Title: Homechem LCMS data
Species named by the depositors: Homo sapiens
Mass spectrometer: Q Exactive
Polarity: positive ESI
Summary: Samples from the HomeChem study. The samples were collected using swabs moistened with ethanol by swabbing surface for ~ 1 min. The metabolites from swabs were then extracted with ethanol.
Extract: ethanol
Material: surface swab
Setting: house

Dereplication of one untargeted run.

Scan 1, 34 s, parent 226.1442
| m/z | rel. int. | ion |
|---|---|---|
| 86.060 | 10 | C4H8NO+ |
| 87.044 | 10 | C4H7O2+ |
| 88.076 | 5 | C4H10NO+ |
| 95.049 | 13 | C6H7O+ |
| 97.065 | 21 | C6H9O+ |
| 108.081 | 7 | C7H10N+ |
| 109.065 | 15 | C7H9O+ |
| 110.060 | 5 | C6H8NO+ |
| 111.068 | 8 |  |
| 112.076 | 22 | C6H10NO+ |
| 122.060 | 5 | C7H8NO+ |
| 123.081 | 7 |  |
| 124.076 | 21 | C7H10NO+ |
| 136.076 | 8 | C8H10NO+ (C4H10O2 lost) |
| 138.091 | 6 | C8H12NO+ (C4H8O2 lost) |
| 139.076 | 19 | C8H11O2+ (C4H9NO lost) |
| 140.070 | 5 | C7H10NO2+ (C5H10O lost) |
| 148.076 | 8 | C9H10NO+ (C3H10O2 lost) |
| 149.096 | 6 | C10H13O+ (C2H7NO2 lost) |
| 150.092 | 17 | C9H12NO+ (C3H8O2 lost) |
| 151.076 | 24 | C9H11O2+ (C3H9NO lost) |
| 152.070 | 14 | C8H10NO2+ (C4H10O lost) |
| 162.091 | 6 | C10H12NO+ (C2H8O2 lost) |
| 164.071 | 7 | C9H10NO2+ (C3H10O lost) |
| 166.086 | 7 | C9H12NO2+ (C3H8O lost) |
| 166.123 | 5 | C10H16NO+ (C2H4O2 lost) |
| 168.102 | 14 | C9H14NO2+ (C3H6O lost) |
| 176.070 | 5 |  |
| 180.102 | 12 | C10H14NO2+ (C2H6O lost) |
| 190.087 | 6 |  |
| 190.123 | 21 | C12H16NO+ (2 H2O lost) |
| 191.106 | 6 | C12H15O2+ (H2O + NH3 lost) |
| 198.076 | 19 |  |
| 208.100 | 15 |  |
| 208.133 | 100 | C12H18NO2+ (H2O lost) |
| 226.144 | 99 | C12H20NO3+ precursor |
Interpretation: Ion C12H20NO3+, likely [M+H]+ of C12H19NO3; structure open. Estimated probability 0.82.

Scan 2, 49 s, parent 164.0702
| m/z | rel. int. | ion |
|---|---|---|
| 108.044 | 12 | C6H6NO+ (C3H4O lost) |
| 118.065 | 3 |  |
| 136.076 | 45 | C8H10NO+ (CO lost) |
| 146.060 | 100 | C9H8NO+ (H2O lost) |
| 164.070 | 39 | C9H10NO2+ precursor |
Interpretation: Ion C9H10NO2+, likely [M+H]+ of C9H9NO2; structure open. Estimated probability 0.76.

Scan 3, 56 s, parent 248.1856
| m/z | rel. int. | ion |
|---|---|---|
| 84.081 | 19 | C5H10N+ |
| 130.087 | 8 | C6H12NO2+ |
| 158.118 | 100 | C8H16NO2+ (C4H10O2 lost) |
| 168.072 | 5 |  |
| 170.117 | 4 | C9H16NO2+ (C3H10O2 lost) |
| 183.174 | 4 |  |
| 230.118 | 5 |  |
| 230.154 | 13 |  |
| 248.187 | 6 | C12H26NO4+ precursor |
Interpretation: Composition C12H26NO4+; not identified further. Likely class: Carboxylic acids and derivatives. Estimated probability 0.99.

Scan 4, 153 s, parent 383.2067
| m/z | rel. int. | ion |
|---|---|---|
| 95.049 | 1 | C6H7O+ |
| 97.065 | 1 |  |
| 99.044 | 1 | C5H7O2+ |
| 109.065 | 1 | C7H9O+ |
| 123.081 | 1 |  |
| 133.101 | 1 | C10H13+ |
| 135.081 | 1 |  |
| 149.097 | 1 | C10H13O+ |
| 158.974 | 1 |  |
| 178.980 | 1 |  |
| 186.969 | 1 |  |
| 211.094 | 1 | C9H16NaO4+ |
| 216.980 | 2 |  |
| 221.026 | 1 |  |
| 234.990 | 9 |  |
| 237.021 | 3 |  |
| 239.037 | 3 |  |
| 251.125 | 1 | C12H20NaO4+ |
| 253.003 | 1 |  |
| 265.143 | 1 | C15H21O4+ |
| 267.121 | 1 | C12H20NaO5+ |
| 269.136 | 1 |  |
| 283.152 | 2 | C13H24NaO5+ |
| 295.153 | 1 |  |
| 307.152 | 3 | C15H24NaO5+ (C3H8O2 lost) |
| 323.022 | 1 |  |
| 325.127 | 1 | C14H22NaO7+ (C4H10 lost) |
| 325.162 | 5 | C15H26NaO6+ (C3H6O lost) |
| 335.186 | 1 |  |
| 347.186 | 1 |  |
| 353.194 | 2 | C17H30NaO6+ (CH2O lost) |
| 365.069 | 1 |  |
| 365.156 | 2 |  |
| 365.195 | 16 | C18H30NaO6+ (H2O lost) |
| 365.230 | 1 |  |
| 383.206 | 100 | C18H32NaO7+ precursor |
Interpretation: Ion C18H32NaO7+, likely [M+Na]+ of C18H32O7; structure open. Estimated probability 0.91.

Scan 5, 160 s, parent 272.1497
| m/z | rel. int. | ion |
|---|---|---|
| 79.055 | 4 | C6H7+ |
| 81.070 | 5 | C6H9+ |
| 93.070 | 8 | C7H9+ |
| 95.049 | 5 | C6H7O+ |
| 97.065 | 26 | C6H9O+ |
| 99.044 | 20 | C5H7O2+ |
| 107.086 | 8 | C8H11+ |
| 109.065 | 8 | C7H9O+ |
| 121.065 | 9 | C8H9O+ |
| 123.080 | 5 |  |
| 125.096 | 9 |  |
| 126.100 | 10 |  |
| 127.076 | 8 | C7H11O2+ |
| 131.086 | 5 | C10H11+ |
| 141.054 | 10 | C7H9O3+ |
| 143.106 | 5 | C8H15O2+ |
| 147.081 | 9 | C10H11O+ |
| 149.096 | 26 | C10H13O+ |
| 154.086 | 16 | C8H12NO2+ |
| 159.081 | 100 | C11H11O+ |
| 160.083 | 6 |  |
| 166.074 | 5 |  |
| 173.096 | 67 | C12H13O+ (CH9NO4 lost) |
| 177.091 | 11 | C11H13O2+ (C2H9NO3 lost) |
| 180.113 | 5 |  |
| 182.053 | 4 |  |
| 191.107 | 14 | C12H15O2+ (CH7NO3 lost) |
| 201.091 | 12 | C13H13O2+ (H9NO3 lost) |
| 212.078 | 9 |  |
| 219.102 | 40 | C13H15O3+ (2 H2O + NH3 lost) |
| 226.155 | 8 |  |
| 236.137 | 4 |  |
| 237.112 | 25 | C13H17O4+ (H2O + NH3 lost) |
| 254.144 | 6 |  |
| 254.175 | 8 |  |
| 255.124 | 22 | C13H19O5+ (NH3 lost) |
Interpretation: Ion C13H22NO5+, likely [M+NH4]+ of C13H18O5; structure open. Estimated probability 0.73.

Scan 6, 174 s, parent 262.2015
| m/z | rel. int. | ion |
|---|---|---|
| 85.065 | 8 | C5H9O+ |
| 93.070 | 6 | C7H9+ |
| 95.086 | 8 | C7H11+ |
| 96.966 | 3 |  |
| 99.044 | 11 | C5H7O2+ |
| 99.081 | 16 | C6H11O+ |
| 107.086 | 4 | C8H11+ |
| 108.907 | 4 |  |
| 109.066 | 3 |  |
| 109.101 | 100 | C8H13+ |
| 119.086 | 6 | C9H11+ |
| 121.101 | 10 |  |
| 123.080 | 28 |  |
| 125.009 | 4 |  |
| 125.096 | 4 |  |
| 127.076 | 10 | C7H11O2+ |
| 127.112 | 60 | C8H15O+ |
| 133.101 | 11 | C10H13+ |
| 135.080 | 4 |  |
| 136.062 | 4 |  |
| 149.133 | 18 | C11H17+ |
| 151.112 | 48 | C10H15O+ |
| 153.091 | 7 |  |
| 161.142 | 4 |  |
| 164.054 | 3 |  |
| 167.143 | 9 | C11H19O+ (C2H9NO3 lost) |
| 169.122 | 12 | C10H17O2+ (C3H11NO2 lost) |
| 173.133 | 14 | C13H17+ (H11NO4 lost) |
| 191.143 | 23 | C13H19O+ (H9NO3 lost) |
| 209.154 | 74 | C13H21O2+ (2 H2O + NH3 lost) |
| 227.164 | 70 | C13H23O3+ (H2O + NH3 lost) |
| 247.086 | 5 |  |
Interpretation: Ion C13H28NO4+, likely [M+NH4]+ of C13H24O4; structure open. Estimated probability 0.98.
Possible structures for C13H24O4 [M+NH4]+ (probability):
- 11% CC(=O)CCC(O)C1(C)CCC(C(C)(C)O)O1
- 89% not listed

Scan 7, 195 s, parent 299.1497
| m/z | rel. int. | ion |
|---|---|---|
| 81.070 | 15 | C6H9+ |
| 93.070 | 17 | C7H9+ |
| 95.049 | 22 | C6H7O+ |
| 95.086 | 17 | C7H11+ |
| 97.065 | 22 | C6H9O+ |
| 99.044 | 100 | C5H7O2+ |
| 105.070 | 16 | C8H9+ |
| 107.049 | 45 | C7H7O+ |
| 107.086 | 18 | C8H11+ |
| 109.065 | 29 | C7H9O+ |
| 109.102 | 16 | C8H13+ |
| 111.081 | 16 | C7H11O+ |
| 119.086 | 15 | C9H11+ |
| 123.080 | 23 |  |
| 125.096 | 27 |  |
| 127.112 | 48 | C8H15O+ |
| 133.101 | 23 | C10H13+ |
| 135.081 | 22 |  |
| 137.096 | 17 | C9H13O+ |
| 139.076 | 17 | C8H11O2+ |
| 141.091 | 15 | C8H13O2+ |
| 145.102 | 14 | C11H13+ |
| 147.117 | 16 | C11H15+ |
| 149.096 | 25 | C10H13O+ |
| 151.112 | 18 | C10H15O+ |
| 155.107 | 29 | C9H15O2+ |
| 175.112 | 16 | C12H15O+ |
| 183.102 | 23 | C10H15O3+ |
| 193.050 | 16 |  |
| 195.102 | 44 | C11H15O3+ |
| 221.154 | 23 | C14H21O2+ (CH2O4 lost) |
| 263.166 | 19 |  |
| 267.171 | 40 |  |
| 281.137 | 16 |  |
| 281.175 | 16 |  |
| 299.147 | 17 | C15H23O6+ precursor |
Interpretation: Ion C15H23O6+, likely [M+H]+ of C15H22O6; structure open. Estimated probability 0.73.

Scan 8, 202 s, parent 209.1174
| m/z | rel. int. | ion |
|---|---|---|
| 81.070 | 22 | C6H9+ |
| 83.049 | 17 | C5H7O+ |
| 85.065 | 13 |  |
| 91.054 | 15 | C7H7+ |
| 93.070 | 34 | C7H9+ |
| 95.049 | 14 | C6H7O+ |
| 95.086 | 17 | C7H11+ |
| 99.044 | 24 |  |
| 105.070 | 33 | C8H9+ |
| 106.041 | 13 |  |
| 107.086 | 35 | C8H11+ |
| 109.065 | 64 | C7H9O+ |
| 109.101 | 14 |  |
| 111.044 | 19 |  |
| 111.081 | 16 | C7H11O+ (C5H6O2 lost) |
| 119.086 | 27 | C9H11+ (C3H6O3 lost) |
| 121.065 | 26 | C8H9O+ (C4H8O2 lost) |
| 121.101 | 23 |  |
| 123.081 | 37 |  |
| 125.060 | 13 |  |
| 131.086 | 20 | C10H11+ (C2H6O3 lost) |
| 133.101 | 39 | C10H13+ (C2H4O3 lost) |
| 135.080 | 18 |  |
| 135.117 | 23 | C10H15+ (C2H2O3 lost) |
| 145.101 | 94 | C11H13+ (CH2O2 + H2O lost) |
| 147.117 | 24 | C11H15+ (CH2O3 lost) |
| 149.060 | 29 |  |
| 149.096 | 26 | C10H13O+ (C2H4O2 lost) |
| 151.112 | 55 |  |
| 163.112 | 73 | C11H15O+ (CH2O2 lost) |
| 173.096 | 16 | C12H13O+ (2 H2O lost) |
| 173.133 | 19 |  |
| 177.055 | 18 |  |
| 191.107 | 100 | C12H15O2+ (H2O lost) |
| 191.143 | 27 |  |
| 209.118 | 40 | C12H17O3+ precursor |
Interpretation: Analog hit: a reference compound | CC(C(=O)O)=C1CCC2(C)CCC(=O)C(C)C2C1=O | [M+H]+ | delta -56.0262 | -C3H4O. 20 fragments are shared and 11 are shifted. So [M+H]+ of C12H16O3. Treat the relationship as a lead only.
